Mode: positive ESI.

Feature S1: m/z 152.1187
strong (>30%): 71.061 [C3H7N2+ loss of C5H7N] 152.118 [precursor] 125.107 [C7H13N2+ loss of HCN]
medium (5-30%): 111.092 [C6H11N2+ loss of C2H3N] 87.004 97.076 [C5H9N2+ loss of C3H5N] 135.092 [C8H11N2+ loss of NH3] 83.061 [C4H7N2+ loss of C4H7N] 109.076 [C6H9N2+ loss of C2H5N] 96.081 [C6H10N+ loss of C2H4N2] 70.066 [C4H8N+ loss of C4H6N2] 124.087 [C6H10N3+ loss of C2H4] 88.004 56.050 [C3H6N+ loss of C5H8N2] 89.013 82.065 [C5H8N+ loss of C3H6N2] 88.023 84.081 [C5H10N+ loss of C3H4N2] 108.081 [C7H10N+ loss of CH4N2] 58.066 [C3H8N+ loss of C5H6N2] 110.071 [C5H8N3+ loss of C3H6]
weak (<5%): 97.010 112.087 [C5H10N3+ loss of C3H4] 68.050 [C4H6N+ loss of C4H8N2] 95.060 [C5H7N2+ loss of C3H7N] 77.999 111.079 77.013 [C4HN2+ loss of C4H13N] 99.013 85.076 69.045 136.087 100.014 126.103 98.007 126.092
The ion is C8H14N3+. Estimated probability 0.94. Observed at 4 s.

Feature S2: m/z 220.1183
strong (>30%): 90.055 [C3H8NO2+ loss of C6H10O3] 220.118 [precursor] 202.107 [C9H16NO4+ loss of H2O]
medium (5-30%): 184.097 [C9H14NO3+ loss of 2 H2O] 116.034 [C4H6NO3+ (*C(=O)NCCC(=O)O)] 124.076 [C7H10NO+ loss of C2H8O4] 98.024 [C4H4NO2+ loss of C5H14O3] 180.063 72.045 [C3H6NO+ loss of C6H12O4] 103.075 [C5H11O2+ (*C(O)C(C)(C)CO)] 85.065 [C5H9O+ loss of C4H9NO4] 142.086 [C7H12NO2+ loss of C2H6O3]
weak (<5%): 203.111 91.058 95.049 [C6H7O+ loss of C3H11NO4] 69.070 [C5H9+ loss of C4H9NO5] 174.112 [C8H16NO3+ loss of CH2O2] 185.100 166.086 [C9H12NO2+ loss of 3 H2O] 57.070 [C4H9+ loss of C5H9NO5] 160.097 [C7H14NO3+ (*CNC(=O)C(O)C(C)(C)CO)] 59.050 [C3H7O+ loss of C6H11NO4]
Neutral formula C9H17NO5 ([M+H]+); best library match pantothenic acid, SMILES CC(C)(CO)C(O)C(=O)NCCC(=O)O. Compound class: Organic oxygen compounds > Organooxygen compounds. Observed at 33 s.

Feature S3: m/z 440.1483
strong (>30%): 166.069 [C9H12NS+] 130.050 [C5H8NO3+] 91.054 [C7H7+] 149.042 [C9H9S+]
medium (5-30%): 337.121 [C16H21N2O4S+ loss of C3H5NO3] 172.060 [C7H10NO4+] 252.069 [C12H14NO3S+ loss of C7H12N2O4] 167.072 365.117 [C17H21N2O5S+ loss of C2H5NO2] 84.045 [C4H6NO+] 269.095 [C12H17N2O3S+ loss of C7H9NO4] 125.071 [C6H9N2O+] 189.087 [C7H13N2O4+] 338.124 92.058
weak (<5%): 150.046 232.079 131.053 115.054
Ion C19H26N3O7S+, likely [M+H]+ of C19H25N3O7S; structure open. Class: Carboxylic acids and derivatives. Estimated probability 1.00. Observed at 154 s.
Ranked candidates for C19H25N3O7S [M+H]+: 22% CC(=O)NC(CCC(=O)NC(CSCc1ccccc1)C(=O)NCC(=O)O)C(=O)O (in silico) | 78% not listed

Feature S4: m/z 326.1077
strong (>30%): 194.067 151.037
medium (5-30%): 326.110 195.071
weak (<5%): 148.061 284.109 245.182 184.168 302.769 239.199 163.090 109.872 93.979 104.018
Unassigned. Observed at 37 s.

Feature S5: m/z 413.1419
strong (>30%): 136.062 [C5H6N5+ protonated adenine] 281.099 [C10H13N6O4+ (*n1cnc2c(NC(=O)NC(C(=O)O)C(C)O)ncnc21)] 162.041 [C6H4N5O+]
medium (5-30%): 120.066 [C4H10NO3+ (*NC(C(=O)O)C(C)O)] 282.102 190.144 163.045
weak (<5%): 137.066
[M+H]+ of N6-Threonylcarbamoyladenosine (C15H20N6O8); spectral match. CC(O)C(NC(=O)Nc1ncnc2c1ncn2C1OC(CO)C(O)C1O)C(=O)O. Belongs to Nucleosides, nucleotides, and analogues / Purine nucleosides. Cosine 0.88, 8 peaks. Observed at 93 s.

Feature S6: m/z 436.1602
strong (>30%): 243.101 [C15H15O3+ loss of C6H11NO6] 123.044 [C7H7O2+] 107.049 [C7H7O+]
medium (5-30%): 133.065 [C9H9O+] 141.018 [C6H5O4+] 244.105 85.029 [C4H5O2+] 159.029 [C6H7O5+] 308.104 [C19H16O4+•] 113.023 [C5H5O3+] 147.044 [C9H7O2+] 131.034 [C5H7O4+] 383.113 [C21H19O7+ loss of 2 H2O + NH3] 267.101 [C17H15O3+ loss of C4H11NO6] 309.109
weak (<5%): 124.047 73.029 165.054 365.101 134.068 108.052 285.112 97.028 137.060 149.060 255.102
Ion C21H26NO9+, likely [M+NH4]+ of C21H22O9; structure open. Class: Isoflavonoids. Estimated probability 0.99. Observed at 164 s.
Ranked candidates for C21H22O9 [M+NH4]+: 27% Equol 7-O-glucuronide, O=C(O)C1OC(Oc2ccc3c(c2)OCC(c2ccc(O)cc2)C3)C(O)C(O)C1O | 9% Equol 4'-O-glucuronide, O=C(O)C1OC(Oc2ccc(C3COc4cc(O)ccc4C3)cc2)C(O)C(O)C1O | 64% not listed

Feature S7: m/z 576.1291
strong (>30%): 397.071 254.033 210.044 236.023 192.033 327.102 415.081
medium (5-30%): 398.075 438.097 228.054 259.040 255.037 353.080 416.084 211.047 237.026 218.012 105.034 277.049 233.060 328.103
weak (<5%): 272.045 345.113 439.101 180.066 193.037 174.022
No confident match or formula. Observed at 80 s.

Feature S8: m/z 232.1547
strong (>30%): 85.029 [C4H5O2+ loss of C7H17NO2] 232.154 [precursor] 151.075 [C9H11O2+ loss of C2H11NO2]
medium (5-30%): 173.081 [C8H13O4+ loss of C3H9N] 179.071 126.091 [C7H12NO+ loss of C4H10O3] 197.081 155.070 [C8H11O3+ loss of C3H11NO] 60.081 [C3H10N+ loss of C8H12O4] 137.060 [C8H9O2+ loss of C3H13NO2] 84.081 [C5H10N+ loss of C6H12O4] 107.049 [C7H7O+ loss of C4H15NO3]
weak (<5%): 74.060 [C3H8NO+ loss of C8H14O3] 109.065 186.113 74.097 196.096 133.065 179.085 61.040 111.045 178.086 212.067 215.091 99.045 105.070 86.060 200.127 76.040
Lipid: CAR 4:0 (C11H21NO4, [M+H]+). The spectrum gives chain length, not branching or attachment site. Observed at 36 s.

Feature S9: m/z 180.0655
strong (>30%): 105.034 [C7H5O+ loss of C2H5NO2]
medium (5-30%): 61.040 56.965 97.065 [C6H9O+ loss of C3HNO2] 115.076 106.037 137.082 99.055 97.992
weak (<5%): 69.070 135.055 180.066 [precursor] 116.002 98.984 138.102 117.021 55.018
The ion is C9H10NO3+. Class: Benzene and substituted derivatives. Estimated probability 0.99. Observed at 76 s.

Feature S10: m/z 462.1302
strong (>30%): 462.130 [precursor]
medium (5-30%): 291.077 194.043 [C7H9NNaO4+] 405.109 [C17H22N2NaO6S+ loss of C2H3NO] 357.090 212.053
weak (<5%): 292.080 387.100 217.029 285.075 406.114 375.101 [C18H19N2O5S+ loss of CH6NNaO2] 152.032 [C5H7NNaO3+] 271.060 287.091 193.059 [C7H10N2NaO3+] 389.246 91.927 83.061 167.042
Ion C19H25N3NaO7S+, likely [M+Na]+ of C19H25N3O7S; structure open. Class: Carboxylic acids and derivatives. Estimated probability 0.98. Observed at 154 s.
Ranked candidates for C19H25N3O7S [M+Na]+: 22% CC(=O)NC(CCC(=O)NC(CSCc1ccccc1)C(=O)NCC(=O)O)C(=O)O (in silico) | 78% not listed

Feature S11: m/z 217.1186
strong (>30%): 112.076 [C6H10NO+ loss of C3H7NO3] 70.065 [C4H8N+ loss of C5H9NO4]
medium (5-30%): 175.108 [C7H15N2O3+ loss of C2H2O] 157.097 [C7H13N2O2+ loss of C2H4O2] 99.044 115.087 [C5H11N2O+ loss of C4H6O3] 113.079 199.108 [C9H15N2O3+ loss of H2O]
weak (<5%): 129.102 [C6H13N2O+ loss of C3H4O3] 100.076 217.118 [precursor] 171.113 [C8H15N2O2+ loss of CH2O2] 116.071 [C5H10NO2+ loss of C4H7NO2] 158.082 [C7H12NO3+ loss of C2H5NO]
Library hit: 2,5-Bis(acetylamino)pentanoic acid; C9H16N2O4; [M+H]+; CC(=O)NCCCC(NC(C)=O)C(=O)O. Compound class: Organic acids and derivatives / Carboxylic acids and derivatives. Observed at 25 s.

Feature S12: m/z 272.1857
strong (>30%): 135.117 [C10H15+ loss of C4H11NO4] 168.138 [C10H18NO+ loss of C4H8O3]
medium (5-30%): 219.138 [C14H19O2+ loss of 2 H2O + NH3] 177.128 [C12H17O+ loss of C2H9NO3] 237.149 [C14H21O3+ loss of H2O + NH3] 195.138 [C12H19O2+ loss of C2H7NO2] 84.081 107.049 [C7H7O+ loss of C7H19NO3] 99.044 [C5H7O2+ loss of C9H19NO2] 125.096 [C8H13O+ loss of C6H13NO3] 158.081 [C7H12NO3+ loss of C7H14O] 151.075 272.185 [precursor] 140.071 133.101 [C10H13+ loss of C4H13NO4] 116.070 159.117 [C12H15+ loss of C2H11NO4] 81.070 [C6H9+ loss of C8H17NO4] 142.123 111.044 [C6H7O2+ loss of C8H19NO2] 136.121 121.101 [C9H13+ loss of C5H13NO4] 254.176 [C14H24NO3+ loss of H2O] 135.081 [C9H11O+ loss of C5H15NO3] 107.085 [C8H11+ loss of C6H15NO4] 79.055 [C6H7+ loss of C8H19NO4] 235.133 91.054 [C7H7+ loss of C7H19NO4] 119.085 [C9H11+ loss of C5H15NO4] 99.080 [C6H11O+ loss of C8H15NO3] 131.086 [C10H11+ loss of C4H15NO4] 155.070 [C8H11O3+ loss of C6H15NO] 83.061 101.060 [C5H9O2+ loss of C9H17NO2] 113.060 [C6H9O2+ loss of C8H17NO2] 137.059 [C8H9O2+ loss of C6H17NO2]
The ion is C14H26NO4+. Estimated probability 0.96. Observed at 130 s.

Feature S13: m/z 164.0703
strong (>30%): 164.071 [precursor] 123.044 [C7H7O2+ loss of C2H3N] 122.060 [C7H8NO+ loss of C2H2O]
medium (5-30%): 79.054 [C6H7+ loss of C3H3NO2] 124.087 123.055 83.061 105.034 [C7H5O+ loss of C2H5NO]
weak (<5%): 119.086 146.082 123.081 61.040 83.022
The ion is C9H10NO2+. Estimated probability 0.98. Observed at 115 s.

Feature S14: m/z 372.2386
strong (>30%): 372.238 [precursor] 133.101 [C10H13+] 85.029 [C4H5O2+]
medium (5-30%): 60.081 [C3H10N+] 147.117 [C11H15+] 131.086 [C10H11+] 134.105 175.112 [C12H15O+ loss of C7H19NO5] 91.054 [C7H7+] 105.070 [C8H9+]
weak (<5%): 193.122 [C12H17O2+ loss of C7H17NO4] 144.102 [C7H14NO2+] 277.143 [C16H21O4+ loss of C3H13NO2] 125.060 209.081 67.055 157.101 79.054 86.032 176.116 151.111
acylcarnitine; CAR 12:2;O2; C19H33NO6; [M+H]+. Observed at 91 s.

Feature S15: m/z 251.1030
strong (>30%): 146.060 [C9H8NO+ loss of C3H7NO3] 174.055 [C10H8NO2+ loss of C2H7NO2] 88.039 [C3H6NO2+ loss of C9H9NO2] 94.065 [C6H8N+ (*c1ccccc1N)] 158.045 [C6H8NO4+ (*C(=O)CC(NC(C)=O)C(=O)O)] 192.066 [C10H10NO3+ (*C(CC(=O)c1ccccc1N)C(=O)O)]
medium (5-30%): 130.050 [C5H8NO3+ (*CC(NC(C)=O)C(=O)O)] 211.144 70.029 [C3H4NO+ loss of C9H11NO3] 150.055 [C8H8NO2+ loss of C4H7NO2] 120.044 [C7H6NO+ (*C(=O)c1ccccc1N)] 60.045 [C2H6NO+ loss of C10H9NO3] 147.063 233.092 [C12H13N2O3+ loss of H2O] 175.059 163.087 [C9H11N2O+ loss of C3H4O3] 209.093 251.105 [precursor] 136.076 [C8H10NO+ (*CC(=O)c1ccccc1N)]
weak (<5%): 193.069 95.069 191.082 [C10H11N2O2+ loss of C2H4O2] 99.008 [C4H3O3+ loss of C8H12N2O] 116.034 [C4H6NO3+ (*C(NC(C)=O)C(=O)O)] 206.081 120.081 234.150 159.048 70.066 121.065 [C8H9O+ loss of C4H6N2O3] 164.071 [C9H10NO2+ loss of C3H5NO2]
[M+H]+ of C12H14N2O4; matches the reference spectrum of CC(=O)NC(CC(=O)c1ccccc1N)C(=O)O. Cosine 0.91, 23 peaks. Observed at 123 s.

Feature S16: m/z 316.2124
strong (>30%): 316.211 [precursor] 158.118 [C8H16NO2+ loss of C8H14O3] 95.086 [C7H11+] 113.096 [C7H13O+] 123.117 [C9H15+ loss of C7H15NO5] 81.070 [C6H9+]
medium (5-30%): 140.107 [C8H14NO+ loss of C8H16O4] 275.074 99.081 [C6H11O+] 116.071 [C5H10NO2+] 211.076 128.071 [C6H10NO2+ loss of C10H20O3] 60.081 [C3H10N+] 135.081 [C9H11O+ loss of C7H19NO4] 156.139 [C9H18NO+ loss of C7H12O4] 85.065 [C5H9O+] 93.070 [C7H9+] 109.065 [C7H9O+] 99.044 [C5H7O2+] 111.080 [C7H11O+] 130.050 [C5H8NO3+ loss of C11H22O2] 276.083 159.119 137.059 [C8H9O2+ loss of C8H21NO3] 123.081 [C8H11O+ loss of C8H19NO4] 298.200 [C16H28NO4+ loss of H2O] 279.123 251.126 312.979 61.970 84.081 [C5H10N+] 65.922 77.885
Ion C16H30NO5+, likely [M+H]+ of C16H29NO5; structure open. Estimated probability 0.72. Observed at 140 s.

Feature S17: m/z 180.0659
strong (>30%): 105.034 [C7H5O+ loss of C2H5NO2]
medium (5-30%): 137.082 111.092 138.103 111.969 83.060 106.037 95.060 56.965 99.055 113.071 140.082 97.991 122.071 97.076 99.092
weak (<5%): 139.982 123.092 56.050 153.139 98.984 111.055 70.065 109.076 136.087 100.040 58.066 139.087
The ion is C9H10NO3+. Class: Benzene and substituted derivatives. Estimated probability 0.99. Observed at 6 s.

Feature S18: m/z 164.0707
strong (>30%): 146.060 [C9H8NO+ loss of H2O] 83.061
medium (5-30%): 124.087 122.060 [C7H8NO+ loss of C2H2O] 123.055 164.071 [precursor] 147.064 61.040 83.086 123.045 [C7H7O2+ loss of C2H3N] 107.060 98.024 [C4H4NO2+ loss of C5H6] 141.025 88.040 [C3H6NO2+ loss of C6H4]
weak (<5%): 89.060 105.034 [C7H5O+ loss of C2H5NO] 97.076 87.055 122.072 59.061 123.064 104.071 81.033 150.100 91.015 55.055
The ion is C9H10NO2+. Estimated probability 0.94. Observed at 68 s.
Ranked candidates for C9H9NO2 [M+H]+: 10% 3-hydroxy-3-methyloxindole, CC1(O)C(=O)Nc2ccccc21 | 90% not listed

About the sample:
Species: Rattus norvegicus
MS platform: Q Exactive
Preparation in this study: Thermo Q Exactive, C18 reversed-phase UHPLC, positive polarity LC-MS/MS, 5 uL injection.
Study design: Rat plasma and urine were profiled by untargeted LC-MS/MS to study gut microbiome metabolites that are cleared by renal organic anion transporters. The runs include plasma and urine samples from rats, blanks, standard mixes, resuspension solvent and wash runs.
Sample metadata: material: urine; method: C18 RP-UHPLC, Q Exactive, positive mode
Tags: Urine, Plasma, metabolomics
Repository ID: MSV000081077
